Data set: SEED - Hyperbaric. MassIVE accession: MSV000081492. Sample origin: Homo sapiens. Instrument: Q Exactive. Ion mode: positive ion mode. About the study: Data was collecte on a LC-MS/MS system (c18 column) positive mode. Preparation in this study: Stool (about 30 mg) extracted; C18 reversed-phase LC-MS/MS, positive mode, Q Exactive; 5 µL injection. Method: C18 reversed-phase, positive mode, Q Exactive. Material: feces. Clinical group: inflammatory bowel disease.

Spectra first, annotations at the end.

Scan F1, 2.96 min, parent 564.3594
strong (>30%): 89.0598 [C4H9O2+ from *CCOCCO] 133.0860 [C6H13O3+ from *CCOCCOCCO]
medium (5-30%): 177.1123 [C8H17O4+ from *CCOCCOCCOCCO] 87.0442 [C4H7O2+]
weak (<5%): 131.0703 [C6H11O3+] 547.3322 [C24H51O13+ (NH3 lost)] 221.1386 [C10H21O5+ from *CCOCCOCCOCCOCCO] 175.0965 [C8H15O4+] 90.0631
Scan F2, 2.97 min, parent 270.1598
strong (>30%): 212.1072 [C14H14NO+ (C2H6N2 lost)]
medium (5-30%): 59.0608 [C2H7N2+] 184.1122 [C13H14N+ (C3H6N2O lost)] 213.1105 270.1600 [precursor] 170.0966 [C12H12N+]
weak (<5%): 253.1336
Scan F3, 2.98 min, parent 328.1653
strong (>30%): 212.1071 [C14H14NO+]
medium (5-30%): 270.1599 [C16H20N3O+ (C2H2O2 lost)] 59.0608 [C2H7N2+] 213.1105 184.1123 [C13H14N+]
weak (<5%): 253.1335 [C16H17N2O+ (C2H5NO2 lost)] 191.0553 170.0965 [C12H12N+] 328.1656 [precursor] 117.0659 271.1631
Scan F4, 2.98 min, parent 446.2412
strong (>30%): 159.0919 [C10H11N2+] 245.0922 [C13H13N2O3+] 86.0966 [C5H12N+] 140.0683 262.1186 [C13H16N3O3+]
medium (5-30%): 72.0811 [C4H10N+] 157.1338 [C8H17N2O+] 144.0809 [C10H10N+] 70.0655 [C4H8N+] 185.1649 [C10H21N2O+] 233.1495 [C10H21N2O4+] 84.0809 [C5H10N+] 132.1019 [C6H14NO2+] 187.1444 [C9H19N2O2+] 170.0601 [C11H8NO+] 185.1287 [C9H17N2O2+] 132.0809 [C9H10N+] 120.0809 [C8H10N+] 129.1021 [C6H13N2O+] 74.0603 [C3H8NO+] 130.0653 [C9H8N+] 215.1402
Scan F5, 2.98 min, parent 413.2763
strong (>30%): 229.1549 [C11H21N2O3+] 70.0655 [C4H8N+] 86.0966 [C5H12N+]
medium (5-30%): 72.0812 [C4H10N+] 157.1339 [C8H17N2O+] 84.0809 [C5H10N+] 230.1583 195.1495 [C11H19N2O+] 185.1287 [C9H17N2O2+] 120.0809 [C8H10N+] 215.1396 [C10H19N2O3+]
weak (<5%): 110.0712 [C5H8N3+] 129.1021 [C6H13N2O+] 297.1725 183.1489 116.0705 71.0687 124.0755 136.0757 132.1015 210.1119
Scan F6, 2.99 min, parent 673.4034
strong (>30%): 159.0919 [C10H11N2+] 129.1022 [C6H13N2O+] 86.0966 [C5H12N+] 70.0654 [C4H8N+]
medium (5-30%): 84.0809 [C5H10N+] 186.1239 [C8H16N3O2+] 72.0812 [C4H10N+] 673.4000 [precursor] 157.1339 [C8H17N2O+] 303.2036 185.1288 [C9H17N2O2+] 246.1811 [C11H24N3O3+] 229.1550 [C11H21N2O3+] 130.0655 [C9H8N+] 187.0870 [C11H11N2O+] 201.1235 [C9H17N2O3+] 372.2002 187.1060 120.0811 [C8H10N+] 515.3438 136.0764 [C8H10NO+]
weak (<5%): 84.0445 [C4H6NO+]
Scan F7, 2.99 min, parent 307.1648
strong (>30%): 164.0707 [C9H10NO2+]
medium (5-30%): 138.0914 [C8H12NO+] 182.0813 [C9H12NO3+] 152.0707 [C8H10NO2+] 136.0758 [C8H10NO+] 165.0743
weak (<5%): 170.0812 [C8H12NO3+] 126.0914 [C7H12NO+] 307.1647 [precursor] 124.0758 289.1537
Scan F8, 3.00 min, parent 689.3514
strong (>30%): 312.1913 [C15H26N3O4+] 215.1393 [C10H19N2O3+] 70.0655 [C4H8N+]
medium (5-30%): 313.1946 249.1233 [C13H17N2O3+] 126.0550 [C6H8NO2+]
weak (<5%): 171.1129 [C8H15N2O2+] 120.0809 [C8H10N+] 74.0603 [C3H8NO+] 195.1129 231.1131 116.0706 199.1078 413.2396 285.1224 98.0601 216.1431 259.1080 181.0977 153.1023
Scan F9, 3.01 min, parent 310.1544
strong (>30%): 310.1548 [precursor] 186.0915 [C12H12NO+] 86.0965 [C5H12N+] 210.0916 [C14H12NO+] 292.1442 [C18H18N3O+ (H2O lost)] 200.1070 [C13H14NO+]
medium (5-30%): 95.0605 [C5H7N2+] 170.0963 [C12H12N+] 84.0810 [C5H10N+] 70.0655 [C4H8N+] 72.0809 [C4H10N+] 228.1018 [C14H14NO2+ (C4H6N2 lost)] 129.1022 [C6H13N2O+] 184.1125 [C13H14N+] 120.0810 [C8H10N+] 124.0756 [C7H10NO+] 185.1071 [C12H13N2+] 110.0712 [C5H8N3+] 265.0557 212.1071 [C14H14NO+ (C4H6N2O lost)]
weak (<5%): 171.0470 247.0456
Scan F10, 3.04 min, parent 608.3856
strong (>30%): 89.0598 [C4H9O2+] 133.0861 [C6H13O3+]
medium (5-30%): 177.1123 [C8H17O4+] 87.0442 [C4H7O2+]
weak (<5%): 131.0704 73.0651 [C4H9O+] 175.0968 134.0894
Scan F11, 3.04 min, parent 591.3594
strong (>30%): 89.0598 [C4H9O2+ from *CCOCCO] 133.0860 [C6H13O3+ from *CCOCCOCCO]
medium (5-30%): 87.0442 [C4H7O2+] 177.1124 [C8H17O4+ from *CCOCCOCCOCCO]
weak (<5%): 131.0704 [C6H11O3+] 86.0966 107.0704 72.0811 90.0631 70.0656 447.3484
Scan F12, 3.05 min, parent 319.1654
strong (>30%): 319.1653 [precursor] 301.1542 [C17H21N2O3+ (H2O lost)] 124.0758 [C7H10NO+] 150.0915 [C9H12NO+]
medium (5-30%): 195.0892 [C10H13NO3+•] 257.1649 [C16H21N2O+ (CH2O3 lost)] 178.0864 [C10H12NO2+] 196.0969 [C10H14NO3+] 192.1020 [C11H14NO2+] 283.1437 [C17H19N2O2+ (2 H2O lost)] 291.1700 [C16H23N2O3+ (CO lost)] 246.1358 [C14H18N2O2+•]
weak (<5%): 302.1386 [C17H20NO4+ (NH3 lost)] 164.1071 [C10H14NO+] 274.1432 [C16H20NO3+ (CH3NO lost)] 164.0707 [C9H10NO2+] 86.0966 [C5H12N+] 247.1440 [C14H19N2O2+ (C3H4O2 lost)] 194.0815 [C10H12NO3+] 256.1332 [C16H18NO2+ (CH5NO2 lost)] 284.1261 120.0809 [C8H10N+]
Scan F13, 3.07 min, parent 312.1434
strong (>30%): 124.0759 [C7H10NO+] 166.0865 [C9H12NO2+]
medium (5-30%): 294.1334 [C15H20NO5+ (H2O lost)] 234.1127 [C13H16NO3+ (C2H6O3 lost)] 138.0914 [C8H12NO+] 312.1436 [precursor] 276.1229 [C15H18NO4+ (2 H2O lost)] 248.1282 [C14H18NO3+ (CH2O2 + H2O lost)] 206.1178 [C12H16NO2+]
weak (<5%): 126.0916 [C7H12NO+] 86.0966 [C5H12N+] 194.1175 110.0601 125.0782 295.1366 192.1019 252.1243
Scan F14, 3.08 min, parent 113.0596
strong (>30%): 113.0598 [precursor] 69.0339 [C4H5O+ (C2H4O lost)]
medium (5-30%): 72.9375 90.9478 89.0019
weak (<5%): 96.0808 98.0069 70.0291 70.0654 108.9583 60.9581 68.0499 96.0083 90.0008
Scan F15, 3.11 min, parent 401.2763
strong (>30%): 72.0811 [C4H10N+] 86.0966 [C5H12N+] 143.1180 [C7H15N2O+] 207.1131 [C11H15N2O2+] 171.1129 [C8H15N2O2+]
medium (5-30%): 120.0809 [C8H10N+] 231.1704 [C11H23N2O3+] 208.1165 70.0655 [C4H8N+] 270.1806 [C13H24N3O3+] 225.1599 [C12H21N2O2+] 84.0808 [C5H10N+] 132.1021 [C6H14NO2+] 87.0555 [C3H7N2O+] 180.1021 [C10H14NO2+]
weak (<5%): 162.0916 [C10H12NO+] 166.0869 [C9H12NO2+] 129.1022 [C6H13N2O+] 188.0681 235.1083 185.1649 121.0840
Scan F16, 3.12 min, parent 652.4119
strong (>30%): 89.0598 [C4H9O2+] 133.0860 [C6H13O3+]
medium (5-30%): 177.1122 [C8H17O4+] 87.0441 [C4H7O2+]
weak (<5%): 131.0703 [C6H11O3+] 175.0966 [C8H15O4+] 221.1388 [C10H21O5+] 73.0651 [C4H9O+]
Scan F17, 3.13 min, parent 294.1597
strong (>30%): 294.1597 [precursor] 170.0965 [C12H12N+] 184.1122 [C13H14N+]
medium (5-30%): 212.1071 [C14H14NO+ from *CC1CCc2c(c3ccccc3n2C)C1=O]
weak (<5%): 171.1000 185.1155 213.1105
Scan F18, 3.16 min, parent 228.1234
strong (>30%): 182.1178 [C10H16NO2+ (CH2O2 lost)] 114.0551 [C5H8NO2+]
medium (5-30%): 126.0551 [C6H8NO2+] 69.0703 [C5H9+]
weak (<5%): 183.1218 140.0706 124.0759
Scan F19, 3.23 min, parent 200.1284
strong (>30%): 126.0914 [C7H12NO+ (C3H6O2 lost)] 200.1277 [precursor]
medium (5-30%): 83.0857 [C6H11+] 128.9509 146.9616 100.0757 [C5H10NO+] 55.0548 [C4H7+] 74.0967 [C4H12N+] 86.0964 [C5H12N+]
weak (<5%): 72.0810 [C4H10N+] 171.1041 131.9744 135.9455 158.9617 127.0947 153.9565 114.9719 55.9351
Scan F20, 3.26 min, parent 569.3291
strong (>30%): 339.1666 [C15H23N4O5+] 101.0710 [C4H9N2O+] 183.1129 [C9H15N2O2+] 84.0445 [C4H6NO+] 86.0966 [C5H12N+]
medium (5-30%): 211.1080 [C10H15N2O3+] 72.0811 [C4H10N+] 70.0654 [C4H8N+] 231.1704 [C11H23N2O3+] 118.0863 [C5H12NO2+] 195.1132 [C10H15N2O2+] 129.0657 [C5H9N2O2+] 197.1287 [C10H17N2O2+] 340.1695 84.0808 [C5H10N+] 228.1345 [C10H18N3O3+] 452.2508 [C21H34N5O6+] 311.1708
weak (<5%): 424.2556 [C20H34N5O5+] 129.1021 [C6H13N2O+] 196.1453 [C10H18N3O+] 180.1016 [C10H14NO2+]

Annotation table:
F1 (564.3594): C24H50O13, seen as [M+NH4]+. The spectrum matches dodecaethylene glycol, OCCOCCOCCOCCOCCOCCOCCOCCOCCOCCOCCOCCO (MSI level 2). Class: Organooxygen compounds.
F2 (270.1598): The ion is C16H20N3O+. Co-elutes with F3, which gives this ion as a fragment: possibly formed in the source.
F3 (328.1653): Ion formula probably C18H22N3O3+.
F4 (446.2412): C22H32N5O5+; most likely C22H31N5O5 as [M+H]+. No structure assigned. Likely class: Polypeptides.
Ranked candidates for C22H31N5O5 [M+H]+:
- 7% CC(C)CC(NC(=O)C(C)N)C(=O)NC(Cc1c[nH]c2ccccc12)C(=O)NCC(=O)O (in silico)
- 3% CCC(C)C(NC(=O)C(C)N)C(=O)NC(Cc1c[nH]c2ccccc12)C(=O)NCC(=O)O (in silico)
- 90% something else
F5 (413.2763): C20H37N4O5+; most likely C20H36N4O5 as [M+H]+. No structure assigned. Likely class: Polypeptides.
F6 (673.4034): C33H53N8O7+; most likely C33H52N8O7 as [M+H]+. No structure assigned. Likely class: Polypeptides.
F7 (307.1648): The ion is C16H23N2O4+.
F8 (689.3514): C33H49N6O10+; most likely C33H48N6O10 as [M+H]+. No structure assigned.
Ranked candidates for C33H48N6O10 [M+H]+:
- 21% CC(C)C(NC(=O)C1CCCN1C(=O)C1CCCN1C(=O)C(NC(=O)C(Cc1ccccc1)NC(=O)C(N)CCC(=O)O)C(C)O)C(=O)O (in silico)
- 79% something else
F9 (310.1544): C18H20N3O2+; most likely C18H19N3O2 as [M+H]+. No structure assigned.
Ranked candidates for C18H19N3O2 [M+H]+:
- 15% Cc1nccn1CC1CCc2c(c3cccc(O)c3n2C)C1=O
- 3% Cc1nccn1CC1CC(O)c2c(c3ccccc3n2C)C1=O
- 82% something else
F10 (608.3856): C26H54O14, [M+NH4]+: HO-PEG13-OH or an isomer (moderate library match). OCCOCCOCCOCCOCCOCCOCCOCCOCCOCCOCCOCCOCCO
F11 (591.3594): [M+H]+, C26H54O14, OCCOCCOCCOCCOCCOCCOCCOCCOCCOCCOCCOCCOCCO, HO-PEG13-OH [level 2]
F12 (319.1654): The ion is C17H23N2O4+.
F13 (312.1434): C15H22NO6+; most likely C15H21NO6 as [M+H]+. No structure assigned.
F14 (113.0596): The ion is C6H9O2+.
Ranked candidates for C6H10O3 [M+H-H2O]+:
- 35% (Hydroxyethyl)methacrylate, C=C(C)C(=O)OCCO
- 65% something else
F15 (401.2763): C19H37N4O5+; most likely C19H36N4O5 as [M+H]+. No structure assigned.
F16 (652.4119): Level 3: C28H58O15 | [M+NH4]+ | HO-PEG14-OH or isomer | OCCOCCOCCOCCOCCOCCOCCOCCOCCOCCOCCOCCOCCOCCO
F17 (294.1597): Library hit: ondansetron; C18H19N3O; [M+H]+; Cc1nccn1CC1CCc2c(c3ccccc3n2C)C1=O. Belongs to Indoles and derivatives.
F18 (228.1234): C11H18NO4+; most likely C11H17NO4 as [M+H]+. No structure assigned. Likely class: Carboxylic acids and derivatives.
Ranked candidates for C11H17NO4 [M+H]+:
- 15% 2-(2,6-dioxopiperidin-1-yl)-4-methylpentanoic acid, CC(C)CC(C(=O)O)N1C(=O)CCCC1=O
- 14% 2-(2,6-dioxopiperidin-1-yl)-3-methylpentanoic acid, CCC(C)C(C(=O)O)N1C(=O)CCCC1=O
- 8% 2-(2,6-dioxopiperidin-1-yl)hexanoic acid, CCCCC(C(=O)O)N1C(=O)CCCC1=O
- 63% something else
F19 (200.1284): The ion is C10H18NO3+.
F20 (569.3291): C26H45N6O8+; most likely C26H44N6O8 as [M+H]+. No structure assigned. Likely class: Polypeptides.
Ranked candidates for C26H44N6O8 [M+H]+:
- 6% CCC(C)C(NC(=O)C(CCC(N)=O)NC(=O)C(NC(=O)C1CCC(=O)N1)C(C)C)C(=O)NC(C(=O)O)C(C)C (in silico)
- 5% CC(C)CC(NC(=O)C(CCC(N)=O)NC(=O)C(NC(=O)C1CCC(=O)N1)C(C)C)C(=O)NC(C(=O)O)C(C)C (in silico)
- 89% something else
